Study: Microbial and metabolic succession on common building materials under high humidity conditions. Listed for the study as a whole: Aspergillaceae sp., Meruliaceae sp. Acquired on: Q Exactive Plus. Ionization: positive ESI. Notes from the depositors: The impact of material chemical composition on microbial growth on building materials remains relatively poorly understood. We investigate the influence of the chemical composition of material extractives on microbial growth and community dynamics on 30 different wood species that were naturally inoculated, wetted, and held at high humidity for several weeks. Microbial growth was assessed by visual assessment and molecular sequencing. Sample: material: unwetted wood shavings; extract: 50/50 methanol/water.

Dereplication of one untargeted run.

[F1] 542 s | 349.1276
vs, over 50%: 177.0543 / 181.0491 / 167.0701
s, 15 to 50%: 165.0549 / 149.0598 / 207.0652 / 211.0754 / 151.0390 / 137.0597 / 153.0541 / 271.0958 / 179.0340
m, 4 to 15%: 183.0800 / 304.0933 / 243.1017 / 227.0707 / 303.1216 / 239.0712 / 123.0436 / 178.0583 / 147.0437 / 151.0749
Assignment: The ion is C18H21O7+.
Assigned peaks: m/z 123.0436 C7H7O2+; m/z 137.0597 C8H9O2+; m/z 147.0437 C9H7O2+; m/z 149.0598 C9H9O2+; m/z 151.0390 C8H7O3+; m/z 151.0749 C9H11O2+; m/z 153.0541 C8H9O3+; m/z 165.0549 C9H9O3+; m/z 167.0701 C9H11O3+; m/z 177.0543 C10H9O3+; m/z 179.0340 C9H7O4+; m/z 181.0491 C9H9O4+; m/z 183.0800 C13H11O+; m/z 207.0652 C11H11O4+; m/z 211.0754 C14H11O2+; m/z 227.0707 C14H11O3+; m/z 243.1017 C15H15O3+; m/z 271.0958 C16H15O4+ loss of C2H6O3; m/z 303.1216 C17H19O5+ loss of CH2O2

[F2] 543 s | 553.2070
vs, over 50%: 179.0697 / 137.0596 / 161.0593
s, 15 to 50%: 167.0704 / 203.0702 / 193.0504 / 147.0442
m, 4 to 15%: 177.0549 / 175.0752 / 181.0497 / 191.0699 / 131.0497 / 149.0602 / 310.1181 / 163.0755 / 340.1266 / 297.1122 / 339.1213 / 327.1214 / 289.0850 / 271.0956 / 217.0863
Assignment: The ion is C30H33O10+.
Assigned peaks: m/z 131.0497 C9H7O+; m/z 137.0596 C8H9O2+; m/z 147.0442 C9H7O2+; m/z 149.0602 C9H9O2+; m/z 161.0593 C10H9O2+; m/z 163.0755 C10H11O2+; m/z 167.0704 C9H11O3+; m/z 175.0752 C11H11O2+; m/z 177.0549 C10H9O3+; m/z 179.0697 C10H11O3+; m/z 181.0497 C9H9O4+; m/z 191.0699 C11H11O3+; m/z 203.0702 C12H11O3+; m/z 217.0863 C13H13O3+; m/z 271.0956 C16H15O4+; m/z 289.0850 C19H13O3+; m/z 297.1122 C18H17O4+; m/z 327.1214 C19H19O5+; m/z 339.1213 C20H19O5+

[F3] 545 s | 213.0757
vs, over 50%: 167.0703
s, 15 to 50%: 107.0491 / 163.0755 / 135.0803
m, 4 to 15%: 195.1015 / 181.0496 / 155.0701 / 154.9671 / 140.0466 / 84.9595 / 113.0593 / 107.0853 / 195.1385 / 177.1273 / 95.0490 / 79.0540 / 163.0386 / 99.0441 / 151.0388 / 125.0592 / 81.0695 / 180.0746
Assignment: The ion is C10H13O5+.
Assigned peaks: m/z 79.0540 C6H7+; m/z 81.0695 C6H9+; m/z 95.0490 C6H7O+; m/z 99.0441 C5H7O2+; m/z 107.0491 C7H7O+; m/z 107.0853 C8H11+; m/z 113.0593 C6H9O2+; m/z 125.0592 C7H9O2+ loss of C3H4O3; m/z 135.0803 C9H11O+ loss of CH2O4; m/z 140.0466 C7H8O3+•; m/z 151.0388 C8H7O3+ loss of C2H6O2; m/z 155.0701 C8H11O3+ loss of C2H2O2; m/z 163.0386 C9H7O3+ loss of CH6O2; m/z 167.0703 C9H11O3+ loss of CH2O2; m/z 181.0496 C9H9O4+ loss of CH4O

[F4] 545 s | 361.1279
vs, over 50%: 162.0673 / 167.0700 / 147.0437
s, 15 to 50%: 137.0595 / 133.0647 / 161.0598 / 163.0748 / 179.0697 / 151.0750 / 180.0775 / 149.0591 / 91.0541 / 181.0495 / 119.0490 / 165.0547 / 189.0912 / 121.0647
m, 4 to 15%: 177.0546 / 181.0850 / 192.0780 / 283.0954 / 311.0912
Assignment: The ion is C19H21O7+.
Assigned peaks: m/z 91.0541 C7H7+; m/z 119.0490 C8H7O+; m/z 121.0647 C8H9O+; m/z 133.0647 C9H9O+; m/z 137.0595 C8H9O2+; m/z 147.0437 C9H7O2+; m/z 149.0591 C9H9O2+; m/z 151.0750 C9H11O2+; m/z 161.0598 C10H9O2+; m/z 162.0673 C10H10O2+•; m/z 163.0748 C10H11O2+; m/z 165.0547 C9H9O3+; m/z 167.0700 C9H11O3+; m/z 177.0546 C10H9O3+; m/z 179.0697 C10H11O3+; m/z 180.0775 C10H12O3+•; m/z 181.0495 C9H9O4+; m/z 181.0850 C10H13O3+; m/z 189.0912 C12H13O2+; m/z 283.0954 C17H15O4+ loss of C2H6O3; m/z 311.0912 C18H15O5+ loss of CH6O2

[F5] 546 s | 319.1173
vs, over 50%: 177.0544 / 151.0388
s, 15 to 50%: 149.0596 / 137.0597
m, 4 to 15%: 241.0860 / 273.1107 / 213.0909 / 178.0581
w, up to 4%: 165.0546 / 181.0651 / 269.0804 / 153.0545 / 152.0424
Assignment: Likely formula C17H18O6 ([M+H]+, ion C17H19O6+).
Assigned peaks: m/z 137.0597 C8H9O2+; m/z 149.0596 C9H9O2+; m/z 151.0388 C8H7O3+; m/z 177.0544 C10H9O3+; m/z 213.0909 C14H13O2+; m/z 241.0860 C15H13O3+ loss of C2H6O3; m/z 273.1107 C16H17O4+ loss of CH2O2
Structure candidates for C17H18O6 [M+H]+, most likely first: COc1cc(C(=O)C(CO)c2ccc(O)c(OC)c2)ccc1O 0.41; Erone, COc1cc(C(=O)C(CO)Oc2ccccc2OC)ccc1O 0.18; COc1ccc(C(=O)C(O)Cc2ccc(O)c(OC)c2)c(O)c1 0.07; COc1ccc(O)c(C(=O)C(CO)c2ccc(OC)c(O)c2)c1 0.04; none of these 0.30

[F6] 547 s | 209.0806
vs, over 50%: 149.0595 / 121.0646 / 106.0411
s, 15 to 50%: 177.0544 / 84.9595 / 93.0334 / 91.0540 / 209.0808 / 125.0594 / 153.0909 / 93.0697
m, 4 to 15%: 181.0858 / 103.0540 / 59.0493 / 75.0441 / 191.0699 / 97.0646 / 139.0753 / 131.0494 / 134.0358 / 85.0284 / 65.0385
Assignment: The ion is C11H13O4+. May be an in-source fragment.
Assigned peaks: m/z 59.0493 C3H7O+; m/z 65.0385 C5H5+; m/z 75.0441 C3H7O2+; m/z 85.0284 C4H5O2+; m/z 91.0540 C7H7+; m/z 93.0334 C6H5O+; m/z 93.0697 C7H9+; m/z 97.0646 C6H9O+; m/z 103.0540 C8H7+; m/z 106.0411 C7H6O+•; m/z 121.0646 C8H9O+ loss of C3H4O3; m/z 125.0594 C7H9O2+ loss of C4H4O2; m/z 131.0494 C9H7O+ loss of C2H6O3; m/z 139.0753 C8H11O2+ loss of C3H2O2; m/z 149.0595 C9H9O2+ loss of C2H4O2; m/z 153.0909 C9H13O2+ loss of C2O2; m/z 177.0544 C10H9O3+ loss of CH4O; m/z 181.0858 C10H13O3+ loss of CO; m/z 191.0699 C11H11O3+ loss of H2O; m/z 209.0808 C11H13O4+ (precursor)

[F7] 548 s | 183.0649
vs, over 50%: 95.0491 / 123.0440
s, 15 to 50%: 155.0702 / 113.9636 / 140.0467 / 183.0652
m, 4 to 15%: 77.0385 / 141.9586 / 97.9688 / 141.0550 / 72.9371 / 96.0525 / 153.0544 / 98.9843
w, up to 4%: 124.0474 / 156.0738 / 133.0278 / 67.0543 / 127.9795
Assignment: Likely formula C9H10O4 ([M+H]+, ion C9H11O4+).
Assigned peaks: m/z 77.0385 C6H5+; m/z 95.0491 C6H7O+ loss of C3H4O3; m/z 123.0440 C7H7O2+ loss of C2H4O2; m/z 140.0467 C7H8O3+•; m/z 141.0550 C7H9O3+ loss of C2H2O; m/z 153.0544 C8H9O3+ loss of CH2O; m/z 155.0702 C8H11O3+ loss of CO; m/z 183.0652 C9H11O4+ (precursor)
Structure candidates for C9H10O4 [M+H]+, most likely first: Syringaldehyde, COc1cc(C=O)cc(OC)c1O 0.38; none of these 0.62

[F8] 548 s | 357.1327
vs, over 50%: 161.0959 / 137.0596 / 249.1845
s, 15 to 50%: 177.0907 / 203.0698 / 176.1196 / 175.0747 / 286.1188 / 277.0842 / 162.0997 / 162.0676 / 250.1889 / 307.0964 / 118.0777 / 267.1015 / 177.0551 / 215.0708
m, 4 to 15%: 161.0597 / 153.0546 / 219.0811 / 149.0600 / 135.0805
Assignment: The ion is C20H21O6+.
Assigned peaks: m/z 118.0777 C9H10+•; m/z 135.0805 C9H11O+; m/z 137.0596 C8H9O2+; m/z 149.0600 C9H9O2+; m/z 153.0546 C8H9O3+; m/z 161.0597 C10H9O2+; m/z 161.0959 C11H13O+; m/z 162.0676 C10H10O2+•; m/z 175.0747 C11H11O2+; m/z 176.1196 C12H16O+•; m/z 177.0551 C10H9O3+; m/z 177.0907 C11H13O2+; m/z 203.0698 C12H11O3+; m/z 215.0708 C13H11O3+; m/z 219.0811 C16H11O+; m/z 267.1015 C17H15O3+ loss of C3H6O3; m/z 286.1188 C17H18O4+•; m/z 307.0964 C19H15O4+ loss of CH6O2
Structure candidates, most likely first: Pluviatilol, COc1cc(C2OCC3C(c4ccc5c(c4)OCO5)OCC23)ccc1O as [M+H]+ 0.08; 6-hydroxypinoresinol, COc1cc(C2OCC3C2COC3(O)c2ccc(O)c(OC)c2)ccc1O as [M+H-H2O]+ 0.04; Balanophonin, COc1cc(C2Oc3c(OC)cc(C=CC=O)cc3C2CO)ccc1O as [M+H]+ 0.04; none of these 0.84

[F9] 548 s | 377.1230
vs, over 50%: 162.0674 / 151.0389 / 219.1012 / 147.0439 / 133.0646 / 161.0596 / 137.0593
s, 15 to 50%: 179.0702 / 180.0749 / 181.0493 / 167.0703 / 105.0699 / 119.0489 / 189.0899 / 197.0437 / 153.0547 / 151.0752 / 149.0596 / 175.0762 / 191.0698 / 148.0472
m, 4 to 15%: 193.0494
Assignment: Likely formula C19H20O8 ([M+H]+, ion C19H21O8+).
Assigned peaks: m/z 105.0699 C8H9+; m/z 119.0489 C8H7O+; m/z 133.0646 C9H9O+; m/z 137.0593 C8H9O2+; m/z 147.0439 C9H7O2+; m/z 149.0596 C9H9O2+; m/z 151.0389 C8H7O3+; m/z 151.0752 C9H11O2+; m/z 153.0547 C8H9O3+; m/z 161.0596 C10H9O2+; m/z 162.0674 C10H10O2+•; m/z 167.0703 C9H11O3+; m/z 179.0702 C10H11O3+; m/z 181.0493 C9H9O4+; m/z 189.0899 C12H13O2+; m/z 191.0698 C11H11O3+; m/z 193.0494 C10H9O4+; m/z 197.0437 C9H9O5+; m/z 219.1012 C13H15O3+
Structure candidates, most likely first: COC(=O)c1cc(OC)c2c(c1)OC(c1ccc(O)c(OC)c1)C(CO)O2 as [M+H]+ 0.14; COc1cc(C(O)C(CO)Oc2c(OC)cc(C(=O)O)cc2OC)ccc1O as [M+H-H2O]+ 0.04; none of these 0.82

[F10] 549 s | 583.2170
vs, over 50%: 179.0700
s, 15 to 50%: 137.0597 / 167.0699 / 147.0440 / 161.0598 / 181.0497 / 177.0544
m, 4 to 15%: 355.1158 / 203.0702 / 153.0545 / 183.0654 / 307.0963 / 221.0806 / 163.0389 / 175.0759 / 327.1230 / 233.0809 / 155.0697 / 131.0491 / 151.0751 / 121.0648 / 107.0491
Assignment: The ion is C31H35O11+.
Assigned peaks: m/z 107.0491 C7H7O+; m/z 121.0648 C8H9O+; m/z 131.0491 C9H7O+; m/z 137.0597 C8H9O2+; m/z 147.0440 C9H7O2+; m/z 151.0751 C9H11O2+; m/z 153.0545 C8H9O3+; m/z 155.0697 C8H11O3+; m/z 161.0598 C10H9O2+; m/z 163.0389 C9H7O3+; m/z 167.0699 C9H11O3+; m/z 175.0759 C11H11O2+; m/z 177.0544 C10H9O3+; m/z 179.0700 C10H11O3+; m/z 181.0497 C9H9O4+; m/z 183.0654 C9H11O4+; m/z 203.0702 C12H11O3+; m/z 221.0806 C12H13O4+; m/z 233.0809 C13H13O4+; m/z 307.0963 C19H15O4+; m/z 327.1230 C19H19O5+; m/z 355.1158 C20H19O6+

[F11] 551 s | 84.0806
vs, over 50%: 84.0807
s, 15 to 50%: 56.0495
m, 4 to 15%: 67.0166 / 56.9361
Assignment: Likely formula C5H9N ([M+H]+, ion C5H10N+).
Assigned peaks: m/z 56.0495 C3H6N+ loss of C2H4; m/z 84.0807 C5H10N+ (precursor)
Structure candidates for C5H9N [M+H]+, most likely first: Pentanenitrile, CCCCC#N 0.18; 2-Methylbutyronitrile, CCC(C)C#N 0.04; 1-methyl-1-azaspiro[2.2]pentane, CN1CC12CC2 0.03; none of these 0.75

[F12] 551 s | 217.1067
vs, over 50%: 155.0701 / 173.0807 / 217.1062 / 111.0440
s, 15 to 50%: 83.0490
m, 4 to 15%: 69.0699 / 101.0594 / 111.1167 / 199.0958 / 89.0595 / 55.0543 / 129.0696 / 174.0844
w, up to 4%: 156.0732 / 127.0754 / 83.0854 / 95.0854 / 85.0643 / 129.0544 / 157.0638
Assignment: The ion is C10H17O5+.
Assigned peaks: m/z 55.0543 C4H7+; m/z 69.0699 C5H9+; m/z 83.0490 C5H7O+; m/z 89.0595 C4H9O2+; m/z 101.0594 C5H9O2+; m/z 111.0440 C6H7O2+; m/z 111.1167 C8H15+; m/z 155.0701 C8H11O3+ loss of C2H6O2; m/z 173.0807 C8H13O4+ loss of C2H4O; m/z 199.0958 C10H15O4+ loss of H2O; m/z 217.1062 C10H17O5+ (precursor)

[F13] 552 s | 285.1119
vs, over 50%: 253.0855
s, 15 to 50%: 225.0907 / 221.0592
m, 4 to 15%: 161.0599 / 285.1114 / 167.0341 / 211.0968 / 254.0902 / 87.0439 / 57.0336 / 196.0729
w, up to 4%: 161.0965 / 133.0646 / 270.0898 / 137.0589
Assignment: The ion is C17H17O4+.
Assigned peaks: m/z 57.0336 C3H5O+; m/z 87.0439 C4H7O2+; m/z 161.0599 C10H9O2+; m/z 167.0341 C8H7O4+; m/z 221.0592 C15H9O2+ loss of C2H8O2; m/z 225.0907 C15H13O2+ loss of C2H4O2; m/z 253.0855 C16H13O3+ loss of CH4O; m/z 285.1114 C17H17O4+ (precursor)

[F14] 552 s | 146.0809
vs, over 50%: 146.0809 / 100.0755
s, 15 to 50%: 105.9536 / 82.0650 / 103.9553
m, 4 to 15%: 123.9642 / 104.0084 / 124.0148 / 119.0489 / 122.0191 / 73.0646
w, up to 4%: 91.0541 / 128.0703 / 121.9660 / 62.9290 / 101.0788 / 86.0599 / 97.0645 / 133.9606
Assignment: Likely formula C6H11NO3 ([M+H]+, ion C6H12NO3+). Likely class: Carboxylic acids and derivatives.
Assigned peaks: m/z 73.0646 C4H9O+ loss of C2H3NO2; m/z 82.0650 C5H8N+ loss of CH2O2 + H2O; m/z 100.0755 C5H10NO+ loss of CH2O2; m/z 146.0809 C6H12NO3+ (precursor)
Structure candidates for C6H11NO3 [M+H]+, most likely first: CN1CC(O)CC1C(=O)O 0.06; O=C(O)C1CCC(O)CN1 0.06; O=C(O)C1CC(O)CCN1 0.03; none of these 0.85

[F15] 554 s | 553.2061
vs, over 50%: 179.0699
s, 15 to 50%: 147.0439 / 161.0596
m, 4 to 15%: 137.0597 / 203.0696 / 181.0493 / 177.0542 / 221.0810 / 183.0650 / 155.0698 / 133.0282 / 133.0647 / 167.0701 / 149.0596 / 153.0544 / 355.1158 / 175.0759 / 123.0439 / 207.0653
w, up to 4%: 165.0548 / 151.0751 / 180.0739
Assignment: The ion is C30H33O10+.
Assigned peaks: m/z 123.0439 C7H7O2+; m/z 133.0282 C8H5O2+; m/z 133.0647 C9H9O+; m/z 137.0597 C8H9O2+; m/z 147.0439 C9H7O2+; m/z 149.0596 C9H9O2+; m/z 153.0544 C8H9O3+; m/z 155.0698 C8H11O3+; m/z 161.0596 C10H9O2+; m/z 167.0701 C9H11O3+; m/z 175.0759 C11H11O2+; m/z 177.0542 C10H9O3+; m/z 179.0699 C10H11O3+; m/z 181.0493 C9H9O4+; m/z 183.0650 C9H11O4+; m/z 203.0696 C12H11O3+; m/z 207.0653 C11H11O4+; m/z 221.0810 C12H13O4+; m/z 355.1158 C20H19O6+

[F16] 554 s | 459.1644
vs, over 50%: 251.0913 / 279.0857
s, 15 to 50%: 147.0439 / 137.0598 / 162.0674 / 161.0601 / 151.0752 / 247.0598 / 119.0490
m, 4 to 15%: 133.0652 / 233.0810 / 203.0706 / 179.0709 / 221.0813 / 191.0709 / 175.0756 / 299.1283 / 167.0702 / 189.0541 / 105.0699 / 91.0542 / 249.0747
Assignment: Best ion formula, uncertain: C24H27O9+.
Assigned peaks: m/z 91.0542 C7H7+; m/z 105.0699 C8H9+; m/z 119.0490 C8H7O+; m/z 133.0652 C9H9O+; m/z 137.0598 C8H9O2+; m/z 147.0439 C9H7O2+; m/z 151.0752 C9H11O2+; m/z 161.0601 C10H9O2+; m/z 162.0674 C10H10O2+•; m/z 167.0702 C9H11O3+; m/z 175.0756 C11H11O2+; m/z 179.0709 C10H11O3+; m/z 189.0541 C11H9O3+; m/z 191.0709 C11H11O3+; m/z 203.0706 C12H11O3+; m/z 221.0813 C12H13O4+; m/z 233.0810 C13H13O4+; m/z 247.0598 C13H11O5+; m/z 249.0747 C13H13O5+; m/z 251.0913 C13H15O5+; m/z 279.0857 C14H15O6+; m/z 299.1283 C18H19O4+

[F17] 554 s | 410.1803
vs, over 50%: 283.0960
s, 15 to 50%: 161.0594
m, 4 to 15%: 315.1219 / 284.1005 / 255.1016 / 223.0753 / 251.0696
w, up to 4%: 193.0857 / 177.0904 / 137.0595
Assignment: No annotation.

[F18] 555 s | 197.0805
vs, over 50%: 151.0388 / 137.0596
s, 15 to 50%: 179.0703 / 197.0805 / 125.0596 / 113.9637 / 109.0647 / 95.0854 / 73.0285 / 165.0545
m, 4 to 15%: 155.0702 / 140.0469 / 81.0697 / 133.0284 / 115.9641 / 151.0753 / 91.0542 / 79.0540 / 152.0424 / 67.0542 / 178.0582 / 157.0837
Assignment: Likely formula C10H12O4 ([M+H]+, ion C10H13O4+).
Assigned peaks: m/z 67.0542 C5H7+; m/z 73.0285 C3H5O2+; m/z 79.0540 C6H7+; m/z 81.0697 C6H9+; m/z 91.0542 C7H7+; m/z 95.0854 C7H11+; m/z 109.0647 C7H9O+ loss of C3H4O3; m/z 125.0596 C7H9O2+ loss of C3H4O2; m/z 133.0284 C8H5O2+ loss of C2H8O2; m/z 137.0596 C8H9O2+ loss of C2H4O2; m/z 140.0469 C7H8O3+•; m/z 151.0388 C8H7O3+ loss of C2H6O; m/z 151.0753 C9H11O2+ loss of CH2O2; m/z 155.0702 C8H11O3+ loss of C2H2O; m/z 165.0545 C9H9O3+ loss of CH4O; m/z 179.0703 C10H11O3+ loss of H2O; m/z 197.0805 C10H13O4+ (precursor)

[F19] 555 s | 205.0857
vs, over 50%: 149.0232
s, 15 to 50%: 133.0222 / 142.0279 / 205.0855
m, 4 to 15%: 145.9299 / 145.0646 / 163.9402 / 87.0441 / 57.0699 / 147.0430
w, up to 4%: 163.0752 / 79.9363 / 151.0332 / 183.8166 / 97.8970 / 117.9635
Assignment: The ion is C12H13O3+.
Assigned peaks: m/z 57.0699 C4H9+; m/z 87.0441 C4H7O2+; m/z 145.0646 C10H9O+ loss of C2H4O2; m/z 147.0430 C9H7O2+ loss of C3H6O; m/z 149.0232 C8H5O3+ loss of C4H8; m/z 205.0855 C12H13O3+ (precursor)
Structure candidates for C12H14O4 [M+H-H2O]+, most likely first: Diethyl phthalate, CCOC(=O)c1ccccc1C(=O)OCC 0.30; Monobutyl phthalate, CCCCOC(=O)c1ccccc1C(=O)O 0.08; none of these 0.62

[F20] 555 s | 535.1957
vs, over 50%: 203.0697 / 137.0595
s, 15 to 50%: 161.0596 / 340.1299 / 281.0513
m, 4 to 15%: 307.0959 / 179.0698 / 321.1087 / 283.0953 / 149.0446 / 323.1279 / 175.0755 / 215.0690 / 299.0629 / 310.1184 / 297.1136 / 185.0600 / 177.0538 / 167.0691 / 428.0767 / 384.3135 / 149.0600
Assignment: The ion is C30H31O9+.
Assigned peaks: m/z 137.0595 C8H9O2+; m/z 149.0446 C5H9O5+; m/z 149.0600 C9H9O2+; m/z 161.0596 C10H9O2+; m/z 167.0691 C9H11O3+; m/z 175.0755 C11H11O2+; m/z 177.0538 C10H9O3+; m/z 179.0698 C10H11O3+; m/z 185.0600 C12H9O2+; m/z 203.0697 C12H11O3+; m/z 283.0953 C17H15O4+; m/z 307.0959 C19H15O4+; m/z 323.1279 C20H19O4+; m/z 340.1299 C20H20O5+•
